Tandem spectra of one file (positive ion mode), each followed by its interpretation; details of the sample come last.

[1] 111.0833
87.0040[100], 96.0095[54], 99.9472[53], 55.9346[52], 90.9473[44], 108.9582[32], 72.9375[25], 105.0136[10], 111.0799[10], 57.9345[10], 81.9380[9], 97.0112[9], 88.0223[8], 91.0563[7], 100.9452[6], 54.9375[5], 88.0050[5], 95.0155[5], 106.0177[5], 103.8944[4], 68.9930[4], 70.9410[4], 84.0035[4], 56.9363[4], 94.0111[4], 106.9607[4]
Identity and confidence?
Unknown. Eluted at 302 s.

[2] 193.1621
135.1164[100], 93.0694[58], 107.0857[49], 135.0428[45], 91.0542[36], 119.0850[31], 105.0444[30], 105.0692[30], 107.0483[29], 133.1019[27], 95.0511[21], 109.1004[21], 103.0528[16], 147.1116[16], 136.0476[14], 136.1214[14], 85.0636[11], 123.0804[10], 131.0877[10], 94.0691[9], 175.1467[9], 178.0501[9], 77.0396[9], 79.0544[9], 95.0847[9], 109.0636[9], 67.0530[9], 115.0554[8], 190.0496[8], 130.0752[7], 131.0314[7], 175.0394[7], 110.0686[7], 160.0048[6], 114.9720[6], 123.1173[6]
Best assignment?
Ion formula C13H21O+; adduct and structure open. Confidence 0.99. Eluted at 282 s.
Fragment ions: 175.1467 = C13H19+ (loss of H2O); 135.1164 = C10H15+ (loss of C3H6O); 133.1019 = C10H13+ (loss of C3H8O); 123.1173 = C9H15+ (loss of C4H6O); 123.0804 = C8H11O+ (loss of C5H10); 119.0850 = C9H11+ (loss of C4H10O); 109.1004 = C8H13+ (loss of C5H8O); 109.0636 = C7H9O+ (loss of C6H12); 107.0857 = C8H11+ (loss of C5H10O); 107.0483 = C7H7O+ (loss of C6H14); 105.0692 = C8H9+ (loss of C5H12O); 95.0847 = C7H11+ (loss of C6H10O); 93.0694 = C7H9+ (loss of C6H12O); 91.0542 = C7H7+ (loss of C6H14O); 85.0636 = C5H9O+ (loss of C8H12); 79.0544 = C6H7+ (loss of C7H14O); 67.0530 = C5H7+ (loss of C8H14O)

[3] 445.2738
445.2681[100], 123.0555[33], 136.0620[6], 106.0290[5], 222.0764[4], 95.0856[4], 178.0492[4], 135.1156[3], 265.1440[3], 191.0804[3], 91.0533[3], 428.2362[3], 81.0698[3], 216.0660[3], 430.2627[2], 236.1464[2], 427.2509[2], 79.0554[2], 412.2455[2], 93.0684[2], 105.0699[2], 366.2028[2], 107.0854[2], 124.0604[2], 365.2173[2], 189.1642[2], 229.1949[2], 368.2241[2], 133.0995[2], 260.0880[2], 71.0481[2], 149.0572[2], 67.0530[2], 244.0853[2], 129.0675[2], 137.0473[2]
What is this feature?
Ion formula C25H37N2O5+; adduct and structure open. This ion alone may not settle the call. Confidence 0.91. Eluted at 280 s.
Fragment ions: 445.2681 = C25H37N2O5+ precursor; 265.1440 = C15H21O4+ (loss of C10H16N2O); 229.1949 = C17H25+; 222.0764 = C11H12NO4+; 216.0660 = C12H10NO3+; 191.0804 = C10H11N2O2+; 189.1642 = C14H21+; 178.0492 = C9H8NO3+; 136.0620 = C7H8N2O+•; 135.1156 = C10H15+; 123.0555 = C6H7N2O+; 107.0854 = C8H11+; 106.0290 = C6H4NO+; 105.0699 = C8H9+; 95.0856 = C7H11+; 91.0533 = C7H7+; 81.0698 = C6H9+; 71.0481 = C4H7O+; 67.0530 = C5H7+

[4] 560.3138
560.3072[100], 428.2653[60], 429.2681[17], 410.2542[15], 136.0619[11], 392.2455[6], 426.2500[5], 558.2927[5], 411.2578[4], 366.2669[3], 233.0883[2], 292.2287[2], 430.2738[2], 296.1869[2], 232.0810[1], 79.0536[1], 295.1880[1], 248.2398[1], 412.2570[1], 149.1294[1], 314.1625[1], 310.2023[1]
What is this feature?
Unknown. Eluted at 294 s.

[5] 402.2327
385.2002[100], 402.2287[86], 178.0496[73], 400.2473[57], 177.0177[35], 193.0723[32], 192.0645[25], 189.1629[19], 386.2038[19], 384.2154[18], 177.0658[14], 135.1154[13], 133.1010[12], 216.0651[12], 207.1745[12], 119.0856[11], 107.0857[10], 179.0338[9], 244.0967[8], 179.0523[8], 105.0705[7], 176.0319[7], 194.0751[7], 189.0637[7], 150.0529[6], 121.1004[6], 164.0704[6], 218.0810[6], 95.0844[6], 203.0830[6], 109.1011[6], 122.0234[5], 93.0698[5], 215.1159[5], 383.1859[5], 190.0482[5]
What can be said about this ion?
Likely formula C23H31NO5 ([M+H]+, ion C23H32NO5+). Confidence 0.96. Eluted at 287 s.
Fragment ions: 402.2287 = C23H32NO5+ precursor; 385.2002 = C23H29O5+ (loss of NH3); 384.2154 = C23H30NO4+ (loss of H2O); 244.0967 = C14H14NO3+ (loss of C9H18O2); 218.0810 = C12H12NO3+ (loss of C11H20O2); 216.0651 = C12H10NO3+ (loss of C11H22O2); 207.1745 = C14H23O+ (loss of C9H9NO4); 193.0723 = C10H11NO3+•; 192.0645 = C10H10NO3+; 190.0482 = C10H8NO3+; 189.1629 = C14H21+; 179.0338 = C9H7O4+; 178.0496 = C9H8NO3+; 177.0177 = C9H5O4+; 164.0704 = C9H10NO2+; 133.1010 = C10H13+; 122.0234 = C6H4NO2+; 121.1004 = C9H13+; 119.0856 = C9H11+; 109.1011 = C8H13+; 107.0857 = C8H11+; 105.0705 = C8H9+; 95.0844 = C7H11+; 93.0698 = C7H9+

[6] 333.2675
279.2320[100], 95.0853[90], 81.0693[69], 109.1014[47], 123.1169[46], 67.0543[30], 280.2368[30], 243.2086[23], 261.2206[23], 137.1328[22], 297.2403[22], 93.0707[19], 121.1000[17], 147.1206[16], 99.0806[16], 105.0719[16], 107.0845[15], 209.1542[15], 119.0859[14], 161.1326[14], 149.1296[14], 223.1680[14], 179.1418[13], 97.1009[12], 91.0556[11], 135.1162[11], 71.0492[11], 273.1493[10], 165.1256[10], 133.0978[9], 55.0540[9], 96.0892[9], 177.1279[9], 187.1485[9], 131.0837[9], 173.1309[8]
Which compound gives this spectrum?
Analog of 13,14-dihydro Prostaglandin F1-alpha (CCCCCC(O)CCC1C(O)CC(O)C1CCCCCCC(=O)O); mass difference -26.0157, -C2H2. 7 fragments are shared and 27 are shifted. Ion C18H37O5+, neutral C18H36O5. Likely change: C2H2 fewer. Treat the relationship as a lead only. Eluted at 279 s.
Fragment ions: 279.2320 = C18H31O2+ (loss of 3 H2O); 261.2206 = C18H29O+ (loss of H8O4); 173.1309 = C13H17+ (loss of C5H20O5); 161.1326 = C12H17+ (loss of C6H20O5); 137.1328 = C10H17+ (loss of C8H20O5); 135.1162 = C10H15+ (loss of C8H22O5); 123.1169 = C9H15+; 121.1000 = C9H13+; 119.0859 = C9H11+; 109.1014 = C8H13+; 107.0845 = C8H11+; 99.0806 = C6H11O+; 97.1009 = C7H13+; 95.0853 = C7H11+; 93.0707 = C7H9+; 81.0693 = C6H9+; 67.0543 = C5H7+; 55.0540 = C4H7+

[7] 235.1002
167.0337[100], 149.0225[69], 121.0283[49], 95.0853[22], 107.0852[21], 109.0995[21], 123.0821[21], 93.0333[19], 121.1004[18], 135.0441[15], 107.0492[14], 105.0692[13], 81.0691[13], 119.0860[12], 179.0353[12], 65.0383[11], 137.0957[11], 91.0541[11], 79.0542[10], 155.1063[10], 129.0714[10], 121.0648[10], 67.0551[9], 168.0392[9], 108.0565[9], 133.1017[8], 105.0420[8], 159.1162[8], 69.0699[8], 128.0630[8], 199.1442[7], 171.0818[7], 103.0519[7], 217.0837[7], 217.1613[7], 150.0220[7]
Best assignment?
Ion formula C13H15O4+; adduct and structure open. Confidence 1.00. Eluted at 295 s.
Fragment ions: 167.0337 = C8H7O4+ (loss of C5H8); 149.0225 = C8H5O3+ (loss of C5H10O); 137.0957 = C9H13O+ (loss of C4H2O3); 135.0441 = C8H7O2+ (loss of C5H8O2); 133.1017 = C10H13+ (loss of C3H2O4); 121.1004 = C9H13+ (loss of C4H2O4); 121.0648 = C8H9O+ (loss of C5H6O3); 121.0283 = C7H5O2+ (loss of C6H10O2); 119.0860 = C9H11+ (loss of C4H4O4); 107.0852 = C8H11+ (loss of C5H4O4); 107.0492 = C7H7O+ (loss of C6H8O3); 105.0692 = C8H9+ (loss of C5H6O4); 95.0853 = C7H11+ (loss of C6H4O4); 93.0333 = C6H5O+ (loss of C7H10O3); 91.0541 = C7H7+ (loss of C6H8O4); 81.0691 = C6H9+ (loss of C7H6O4); 79.0542 = C6H7+ (loss of C7H8O4); 69.0699 = C5H9+ (loss of C8H6O4); 67.0551 = C5H7+ (loss of C8H8O4); 65.0383 = C5H5+ (loss of C8H10O4)

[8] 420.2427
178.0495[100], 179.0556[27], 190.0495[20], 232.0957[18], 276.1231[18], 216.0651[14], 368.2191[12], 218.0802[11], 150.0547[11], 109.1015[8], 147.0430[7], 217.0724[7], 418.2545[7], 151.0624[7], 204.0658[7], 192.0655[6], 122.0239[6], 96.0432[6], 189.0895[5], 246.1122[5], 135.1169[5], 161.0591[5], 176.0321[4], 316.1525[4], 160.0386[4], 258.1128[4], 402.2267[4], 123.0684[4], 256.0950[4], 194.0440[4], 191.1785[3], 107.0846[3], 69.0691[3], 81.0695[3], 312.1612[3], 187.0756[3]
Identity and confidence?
Likely formula C23H33NO6 ([M+H]+, ion C23H34NO6+). Confidence 0.99. Eluted at 294 s.
Fragment ions: 402.2267 = C23H32NO5+ (loss of H2O); 316.1525 = C18H22NO4+ (loss of C5H12O2); 276.1231 = C15H18NO4+ (loss of C8H16O2); 258.1128 = C15H16NO3+ (loss of C8H18O3); 246.1122 = C14H16NO3+ (loss of C9H18O3); 232.0957 = C13H14NO3+ (loss of C10H20O3); 218.0802 = C12H12NO3+; 216.0651 = C12H10NO3+; 204.0658 = C11H10NO3+; 192.0655 = C10H10NO3+; 190.0495 = C10H8NO3+; 189.0895 = C12H13O2+; 178.0495 = C9H8NO3+; 161.0591 = C10H9O2+; 160.0386 = C9H6NO2+; 150.0547 = C8H8NO2+; 147.0430 = C9H7O2+; 135.1169 = C10H15+; 122.0239 = C6H4NO2+; 109.1015 = C8H13+; 96.0432 = C5H6NO+

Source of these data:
Species: Stachybotrys
Acquired on: Xevo G2 Q-Tof
Title: Stachybotrys at
Accession: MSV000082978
